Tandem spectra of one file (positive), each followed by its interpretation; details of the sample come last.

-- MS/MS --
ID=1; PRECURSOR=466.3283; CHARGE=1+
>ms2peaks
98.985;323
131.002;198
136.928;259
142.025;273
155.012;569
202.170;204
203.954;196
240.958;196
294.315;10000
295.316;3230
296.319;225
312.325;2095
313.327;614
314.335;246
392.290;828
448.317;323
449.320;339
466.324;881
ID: C23H49NO6P+; most likely C23H48NO6P as [M+H]+. No structure assigned. Likely class: Glycerophospholipids. Confidence 0.96. Retention time: 9.6 min.
Possible structures for C23H48NO6P [M+H]+ (probability): 9% CCCCCCCCC=CCCCCCCCCNCCOP(=O)(O)OCC(O)CO (in silico); 91% none of these
Peaks: 294.315 C20H40N+ (C3H9O6P lost); 312.325 C20H42NO+ (C3H7O5P lost); 392.290 C20H43NO4P+ (C3H6O2 lost); 466.324 C23H49NO6P+ (precursor)

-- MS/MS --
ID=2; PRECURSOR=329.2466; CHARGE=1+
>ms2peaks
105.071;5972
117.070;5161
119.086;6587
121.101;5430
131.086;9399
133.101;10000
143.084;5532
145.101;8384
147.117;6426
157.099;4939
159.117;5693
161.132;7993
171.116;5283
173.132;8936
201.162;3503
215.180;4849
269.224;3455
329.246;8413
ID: The ion is C22H33O2+. Confidence 1.00. Retention time: 10.8 min.
Peaks: 105.071 C8H9+; 117.070 C9H9+; 119.086 C9H11+; 121.101 C9H13+; 131.086 C10H11+ (C12H22O2 lost); 133.101 C10H13+ (C12H20O2 lost); 143.084 C11H11+ (C11H22O2 lost); 145.101 C11H13+ (C11H20O2 lost); 147.117 C11H15+ (C11H18O2 lost); 157.099 C12H13+ (C10H20O2 lost); 159.117 C12H15+ (C10H18O2 lost); 161.132 C12H17+ (C10H16O2 lost); 171.116 C13H15+ (C9H18O2 lost); 173.132 C13H17+ (C9H16O2 lost); 201.162 C15H21+ (C7H12O2 lost); 215.180 C16H23+ (C6H10O2 lost); 269.224 C20H29+ (C2H4O2 lost); 329.246 C22H33O2+ (precursor)

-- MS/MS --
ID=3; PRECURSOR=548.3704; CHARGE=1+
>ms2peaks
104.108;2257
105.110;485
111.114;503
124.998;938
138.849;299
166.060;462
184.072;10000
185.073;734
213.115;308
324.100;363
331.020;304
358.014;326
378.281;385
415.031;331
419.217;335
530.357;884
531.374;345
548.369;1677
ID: Fragments are those of a lysophosphatidylcholine. Mass fits LPC 20:2, C28H54NO7P, as [M+H]+. Retention time: 9.1 min.
Peaks: 104.108 C5H14NO+; 124.998 C2H6O4P+; 184.072 C5H15NO4P+; 530.357 C28H53NO6P+ (H2O lost); 548.369 C28H55NO7P+ (precursor)

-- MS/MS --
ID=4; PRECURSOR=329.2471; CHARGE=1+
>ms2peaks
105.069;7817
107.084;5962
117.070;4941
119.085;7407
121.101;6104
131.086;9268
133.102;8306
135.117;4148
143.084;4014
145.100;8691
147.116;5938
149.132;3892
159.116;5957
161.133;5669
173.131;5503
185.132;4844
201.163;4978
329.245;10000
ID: [M+H]+ of C22H32O2. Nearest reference: FA 22:6; the fit is partial. Belongs to fatty acid. Retention time: 10.8 min.
Peaks: 105.069 C8H9+; 107.084 C8H11+; 117.070 C9H9+; 119.085 C9H11+; 121.101 C9H13+; 131.086 C10H11+ (C12H22O2 lost); 133.102 C10H13+ (C12H20O2 lost); 135.117 C10H15+ (C12H18O2 lost); 143.084 C11H11+ (C11H22O2 lost); 145.100 C11H13+ (C11H20O2 lost); 147.116 C11H15+ (C11H18O2 lost); 149.132 C11H17+ (C11H16O2 lost); 159.116 C12H15+ (C10H18O2 lost); 161.133 C12H17+ (C10H16O2 lost); 173.131 C13H17+ (C9H16O2 lost); 185.132 C14H17+ (C8H16O2 lost); 201.163 C15H21+ (C7H12O2 lost); 329.245 C22H33O2+ (precursor)

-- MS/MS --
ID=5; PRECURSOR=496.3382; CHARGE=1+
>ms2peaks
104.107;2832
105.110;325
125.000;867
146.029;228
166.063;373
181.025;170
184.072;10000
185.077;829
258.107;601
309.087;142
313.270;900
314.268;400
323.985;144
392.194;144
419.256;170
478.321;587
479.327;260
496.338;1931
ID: Lipid: LPC 16:0 (C24H50NO7P, [M+H]+). Retention time: 9.2 min.
Peaks: 104.107 C5H14NO+; 125.000 C2H6O4P+; 184.072 C5H15NO4P+; 258.107 C8H21NO6P+; 313.270 C19H37O3+ (C5H14NO4P lost); 314.268 C18H36NO3+ (C6H15O4P lost); 496.338 C24H51NO7P+ (precursor)

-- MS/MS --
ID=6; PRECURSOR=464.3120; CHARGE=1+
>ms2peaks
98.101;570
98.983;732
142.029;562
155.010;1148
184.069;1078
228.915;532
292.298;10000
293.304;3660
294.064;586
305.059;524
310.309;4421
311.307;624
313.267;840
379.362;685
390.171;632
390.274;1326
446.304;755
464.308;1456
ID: C23H47NO6P+; most likely C23H46NO6P as [M+H]+. No structure assigned. Confidence 0.92. Retention time: 9.1 min.
Possible structures for C23H46NO6P [M+H]+ (probability): 14% CCCCCC=CCC=CCCCCCCCCNCCOP(=O)(O)OCC(O)CO (in silico); 86% none of these
Peaks: 98.983 H4O4P+; 155.010 C3H8O5P+; 292.298 C20H38N+ (C3H9O6P lost); 310.309 C20H40NO+ (C3H7O5P lost); 390.274 C20H41NO4P+ (C3H6O2 lost); 446.304 C23H45NO5P+ (H2O lost); 464.308 C23H47NO6P+ (precursor)

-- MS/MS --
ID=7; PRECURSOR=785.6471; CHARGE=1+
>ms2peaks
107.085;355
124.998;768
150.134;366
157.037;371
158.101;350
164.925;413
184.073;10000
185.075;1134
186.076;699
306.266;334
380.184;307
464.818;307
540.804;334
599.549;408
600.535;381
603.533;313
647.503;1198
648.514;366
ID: SM 40:2;O2, C45H89N2O6P, [M+H]+; sphingomyelin by its class-specific fragments. Retention time: 12.9 min.
Peaks: 184.073 C5H15NO4P+; 599.549 C37H76O3P+ (C8H14N2O3 lost)

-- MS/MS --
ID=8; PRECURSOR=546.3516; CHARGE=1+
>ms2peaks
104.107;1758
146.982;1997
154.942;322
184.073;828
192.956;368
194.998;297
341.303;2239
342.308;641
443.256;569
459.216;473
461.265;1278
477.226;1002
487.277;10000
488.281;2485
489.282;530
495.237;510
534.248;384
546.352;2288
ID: [M+Na]+ of C26H54NO7P. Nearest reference: LPC 18:0; the fit is partial. Branching and the place of the chain on the backbone are not determined. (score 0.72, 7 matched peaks). Retention time: 9.4 min.
Peaks: 104.107 C5H14NO+; 146.982 C2H5NaO4P+; 341.303 C21H41O3+; 487.277 C23H45NaO7P+ (C3H9N lost); 546.352 C26H54NNaO7P+ (precursor)

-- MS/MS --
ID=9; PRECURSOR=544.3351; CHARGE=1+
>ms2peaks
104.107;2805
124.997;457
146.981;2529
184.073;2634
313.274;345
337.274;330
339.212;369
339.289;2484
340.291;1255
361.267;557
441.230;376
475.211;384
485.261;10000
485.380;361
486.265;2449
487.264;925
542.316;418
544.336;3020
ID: C26H52NNaO7P+; most likely C26H52NO7P as [M+Na]+. No structure assigned. Likely class: Glycerophospholipids. Confidence 0.95. Retention time: 9.0 min.
Peaks: 104.107 C5H14NO+; 146.981 C2H5NaO4P+; 485.261 C23H43NaO7P+ (C3H9N lost); 544.336 C26H52NNaO7P+ (precursor)

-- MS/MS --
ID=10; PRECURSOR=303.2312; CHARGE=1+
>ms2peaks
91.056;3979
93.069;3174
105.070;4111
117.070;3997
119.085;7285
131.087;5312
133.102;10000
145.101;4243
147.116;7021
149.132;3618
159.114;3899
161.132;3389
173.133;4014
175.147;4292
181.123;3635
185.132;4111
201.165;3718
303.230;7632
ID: The ion is C20H31O2+. Confidence 1.00. Retention time: 10.4 min.
Peaks: 93.069 C7H9+; 105.070 C8H9+ (C12H22O2 lost); 117.070 C9H9+ (C11H22O2 lost); 119.085 C9H11+ (C11H20O2 lost); 133.102 C10H13+ (C10H18O2 lost); 145.101 C11H13+ (C9H18O2 lost); 147.116 C11H15+ (C9H16O2 lost); 149.132 C11H17+ (C9H14O2 lost); 161.132 C12H17+ (C8H14O2 lost); 173.133 C13H17+ (C7H14O2 lost); 175.147 C13H19+ (C7H12O2 lost); 181.123 C11H17O2+ (C9H14 lost); 185.132 C14H17+ (C6H14O2 lost); 201.165 C15H21+ (C5H10O2 lost); 303.230 C20H31O2+ (precursor)

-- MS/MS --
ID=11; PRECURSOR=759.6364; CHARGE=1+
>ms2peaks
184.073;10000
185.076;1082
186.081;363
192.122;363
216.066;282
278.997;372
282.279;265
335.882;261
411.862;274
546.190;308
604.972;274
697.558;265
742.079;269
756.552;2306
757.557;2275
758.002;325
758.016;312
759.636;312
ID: Lipid: SM 38:1;O2 (C43H87N2O6P, [M+H]+). Only the total of carbons and double bonds is known. Retention time: 12.4 min.

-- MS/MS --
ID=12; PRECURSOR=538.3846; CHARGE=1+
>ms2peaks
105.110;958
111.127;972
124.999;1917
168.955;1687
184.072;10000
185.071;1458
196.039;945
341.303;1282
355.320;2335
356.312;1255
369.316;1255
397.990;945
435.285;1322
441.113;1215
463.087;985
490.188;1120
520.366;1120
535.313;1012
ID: Lipid: LPC 19:0 (C27H56NO7P, [M+H]+). The spectrum gives chain length, not branching or attachment site. Retention time: 9.8 min.
Peaks: 124.999 C2H6O4P+; 184.072 C5H15NO4P+; 341.303 C21H41O3+ (C6H16NO4P lost); 355.320 C22H43O3+ (C5H14NO4P lost); 356.312 C21H42NO3+ (C6H15O4P lost); 369.316 C26H41O+ (CH16NO6P lost); 435.285 C22H44O6P+ (C5H13NO lost)

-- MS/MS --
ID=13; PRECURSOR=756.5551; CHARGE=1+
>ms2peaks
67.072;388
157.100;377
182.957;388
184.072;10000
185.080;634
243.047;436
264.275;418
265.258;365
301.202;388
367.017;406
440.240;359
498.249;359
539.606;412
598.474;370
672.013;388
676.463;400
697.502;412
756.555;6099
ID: PC 34:3, C42H78NO8P, [M+H]+; phosphatidylcholine by its class-specific fragments. Retention time: 12.4 min.
Peaks: 184.072 C5H15NO4P+; 185.080 C9H13O4+; 676.463 C39H67NO6P+ (C3H12O2 lost); 756.555 C42H79NO8P+ (precursor)

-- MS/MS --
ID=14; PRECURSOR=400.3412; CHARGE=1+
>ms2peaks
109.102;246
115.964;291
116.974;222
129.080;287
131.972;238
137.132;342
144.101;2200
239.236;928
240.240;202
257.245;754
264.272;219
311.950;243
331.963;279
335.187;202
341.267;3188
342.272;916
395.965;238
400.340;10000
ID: The ion is C23H46NO4+. Likely class: Fatty Acyls. Confidence 1.00. Retention time: 9.1 min.
Peaks: 109.102 C8H13+; 137.132 C10H17+; 144.101 C7H14NO2+; 239.236 C16H31O+ (C7H15NO3 lost); 257.245 C16H33O2+ (C7H13NO2 lost); 341.267 C20H37O4+ (C3H9N lost); 400.340 C23H46NO4+ (precursor)

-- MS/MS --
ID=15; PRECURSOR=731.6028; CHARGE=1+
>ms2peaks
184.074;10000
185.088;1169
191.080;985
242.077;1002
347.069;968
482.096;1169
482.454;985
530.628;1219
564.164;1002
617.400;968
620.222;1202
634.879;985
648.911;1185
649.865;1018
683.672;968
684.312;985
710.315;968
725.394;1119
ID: [M+H]+ of SM 36:1;O2, C41H83N2O6P (rule-based lipid annotation). Retention time: 11.9 min.
Peaks: 184.074 C12H10NO+; 191.080 C10H11N2O2+; 242.077 C7H17NO6P+; 482.454 C30H60NO3+

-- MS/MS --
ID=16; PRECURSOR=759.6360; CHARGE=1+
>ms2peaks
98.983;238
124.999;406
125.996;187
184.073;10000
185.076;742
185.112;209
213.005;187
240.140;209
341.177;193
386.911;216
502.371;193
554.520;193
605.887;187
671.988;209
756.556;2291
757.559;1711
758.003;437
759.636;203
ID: Level 3: SM 38:1;O2 | C43H87N2O6P | [M+H]+. Retention time: 12.4 min.
Peaks: 184.073 C5H15NO4P+; 759.636 C43H88N2O6P+ (precursor)

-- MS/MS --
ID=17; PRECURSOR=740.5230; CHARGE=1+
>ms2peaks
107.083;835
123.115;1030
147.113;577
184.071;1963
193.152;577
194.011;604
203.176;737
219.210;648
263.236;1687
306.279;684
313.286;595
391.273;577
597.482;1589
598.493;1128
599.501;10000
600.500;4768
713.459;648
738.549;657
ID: The ion is C41H75NO8P+. Likely class: Glycerophospholipids. Confidence 0.98. Retention time: 13.0 min.
Peaks: 184.071 C5H15NO4P+; 219.210 C16H27+; 263.236 C18H31O+; 306.279 C20H36NO+; 313.286 C23H37+; 598.493 C35H69NO4P+ (C6H6O4 lost); 599.501 C39H67O4+ (C2H8NO4P lost)

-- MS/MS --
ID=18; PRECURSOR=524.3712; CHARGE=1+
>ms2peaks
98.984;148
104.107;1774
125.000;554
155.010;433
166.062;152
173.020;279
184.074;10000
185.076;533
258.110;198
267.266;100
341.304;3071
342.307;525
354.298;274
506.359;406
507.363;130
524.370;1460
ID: Level 3: LPC 18:0 | C26H54NO7P | [M+H]+. The spectrum gives chain length, not branching or attachment site. Retention time: 9.4 min.
Peaks: 104.107 C5H14NO+; 125.000 C2H6O4P+; 155.010 C3H8O5P+; 341.304 C21H41O3+ (C5H14NO4P lost); 506.359 C26H53NO6P+ (H2O lost); 524.370 C26H55NO7P+ (precursor)

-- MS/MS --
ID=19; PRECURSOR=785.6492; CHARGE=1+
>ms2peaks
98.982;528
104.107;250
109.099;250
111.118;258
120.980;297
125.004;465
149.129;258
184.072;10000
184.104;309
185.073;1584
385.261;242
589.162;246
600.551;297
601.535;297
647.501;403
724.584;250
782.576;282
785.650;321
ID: Level 3: SM 40:2;O2 | C45H89N2O6P | [M+H]+. Only the total of carbons and double bonds is known. Retention time: 12.9 min.
Peaks: 184.072 C5H15NO4P+; 785.650 C45H90N2O6P+ (precursor)

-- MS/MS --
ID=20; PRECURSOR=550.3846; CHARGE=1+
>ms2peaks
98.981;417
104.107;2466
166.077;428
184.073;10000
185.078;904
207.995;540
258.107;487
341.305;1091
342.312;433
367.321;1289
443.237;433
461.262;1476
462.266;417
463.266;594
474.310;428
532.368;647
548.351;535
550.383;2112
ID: Fragments are those of a lysophosphatidylcholine. Mass fits LPC 20:1, C28H56NO7P, as [M+H]+. The chain is known only by its carbons and double bonds. Retention time: 9.6 min.
Peaks: 104.107 C5H14NO+; 184.073 C5H15NO4P+; 258.107 C8H21NO6P+; 341.305 C21H41O3+; 367.321 C23H43O3+ (C5H14NO4P lost); 550.383 C28H57NO7P+ (precursor)

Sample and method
Species: Mus musculus
Mass spectrometer: maXis
Preparation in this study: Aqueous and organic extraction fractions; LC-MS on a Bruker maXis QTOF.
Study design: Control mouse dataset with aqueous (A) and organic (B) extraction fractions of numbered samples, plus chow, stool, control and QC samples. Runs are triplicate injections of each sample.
Run details: extract: aqueous
Title: Mouse dataset
